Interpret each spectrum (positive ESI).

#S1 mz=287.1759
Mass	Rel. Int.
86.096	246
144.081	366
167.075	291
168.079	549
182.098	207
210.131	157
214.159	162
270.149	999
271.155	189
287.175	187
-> Likely formula C17H22N2O2 ([M+H]+, ion C17H23N2O2+). Confidence 0.82. Elutes at 170 s.
Assigned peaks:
  m/z 287.175 C17H23N2O2+ precursor
  m/z 270.149 C17H20NO2+ (loss of NH3)
  m/z 214.159 C15H20N+ (loss of C2H3NO2)
  m/z 168.079 C12H10N+ (loss of C5H13NO2)
  m/z 144.081 C10H10N+ (loss of C7H13NO2)
  m/z 86.096 C5H12N+

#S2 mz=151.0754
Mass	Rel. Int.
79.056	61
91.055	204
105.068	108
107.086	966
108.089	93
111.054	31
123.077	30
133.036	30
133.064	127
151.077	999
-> Hydrocinnamic acid, C9H10O2, [M+H]+, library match (level 2). SMILES O=C(O)CCc1ccccc1 Alternative with the same formula: 3,4-Dimethylbenzoic acid (Cc1ccc(C(=O)O)cc1C). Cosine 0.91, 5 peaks. Elutes at 185 s.
Assigned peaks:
  m/z 133.064 C9H9O+ (loss of H2O)
  m/z 107.086 C8H11+ (loss of CO2)
  m/z 105.068 C8H9+ (loss of CH2O2)

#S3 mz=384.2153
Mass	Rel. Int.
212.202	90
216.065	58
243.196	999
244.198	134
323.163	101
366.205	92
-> lysophosphatidylethanolamine; LPE 11:0; C16H34NO7P; [M+H]+. The spectrum gives chain length, not branching or attachment site. Elutes at 197 s.
Assigned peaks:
  m/z 366.205 C16H33NO6P+ (loss of H2O)
  m/z 323.163 C14H28O6P+ (loss of C2H7NO)
  m/z 243.196 C14H27O3+ (loss of C2H8NO4P)
  m/z 212.202 C13H26NO+ (loss of C3H9O6P)

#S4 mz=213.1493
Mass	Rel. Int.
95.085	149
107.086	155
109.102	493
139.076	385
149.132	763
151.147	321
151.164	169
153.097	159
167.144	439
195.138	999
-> Likely formula C12H20O3 ([M+H]+, ion C12H21O3+). Confidence 0.93. Elutes at 220 s.
Assigned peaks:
  m/z 195.138 C12H19O2+ (loss of H2O)
  m/z 151.147 C11H19+ (loss of CH2O3)
  m/z 149.132 C11H17+ (loss of CH2O2 + H2O)
  m/z 139.076 C8H11O2+ (loss of C4H10O)
  m/z 109.102 C8H13+ (loss of C4H8O3)
  m/z 107.086 C8H11+ (loss of C4H10O3)
  m/z 95.085 C7H11+ (loss of C5H10O3)

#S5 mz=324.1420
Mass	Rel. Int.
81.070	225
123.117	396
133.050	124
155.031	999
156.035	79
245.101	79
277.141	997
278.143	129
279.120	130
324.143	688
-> Likely formula C14H23NO6 ([M+Na]+, ion C14H23NNaO6+). Class: Fatty Acyls. Confidence 0.94. Elutes at 237 s.
Assigned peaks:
  m/z 324.143 C14H23NNaO6+ precursor
  m/z 279.120 C13H20NaO5+ (loss of CH3NO)
  m/z 155.031 C5H8NaO4+ (loss of C9H15NO2)
  m/z 133.050 C5H9O4+ (loss of C9H14NNaO2)
  m/z 123.117 C9H15+
  m/z 81.070 C6H9+

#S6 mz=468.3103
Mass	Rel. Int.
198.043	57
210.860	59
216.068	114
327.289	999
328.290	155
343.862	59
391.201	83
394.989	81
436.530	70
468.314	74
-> Level 3: LPE 17:0 | C22H46NO7P | [M+H]+. The spectrum gives chain length, not branching or attachment site. Elutes at 300 s.
Assigned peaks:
  m/z 327.289 C20H39O3+ (loss of C2H8NO4P)

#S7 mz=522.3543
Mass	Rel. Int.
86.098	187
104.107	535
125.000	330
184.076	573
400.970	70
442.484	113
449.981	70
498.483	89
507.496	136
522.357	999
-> Ion formula C26H53NO7P+; adduct and structure open. Class: Glycerophospholipids. Confidence 1.00. Elutes at 308 s.
Assigned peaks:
  m/z 522.357 C26H53NO7P+ precursor
  m/z 184.076 C12H10NO+
  m/z 125.000 C2H6O4P+
  m/z 104.107 C5H14NO+

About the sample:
Source given for the study: Homo sapiens
Instrument: maXis
Preparation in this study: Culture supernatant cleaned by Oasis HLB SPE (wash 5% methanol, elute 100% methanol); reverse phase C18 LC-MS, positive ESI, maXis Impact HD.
Method: C18 reverse phase, positive ESI, maXis Impact HD
Strain: Prevotella denticola F0289, Oral Taxon 291
Medium: reinforced clostridial medium
Extract: SPE, 100% methanol elution
Setting: anaerobic
Material: culture supernatant
Project: HMP cultures full set
Keywords: bacteria, cultures, gut
Repository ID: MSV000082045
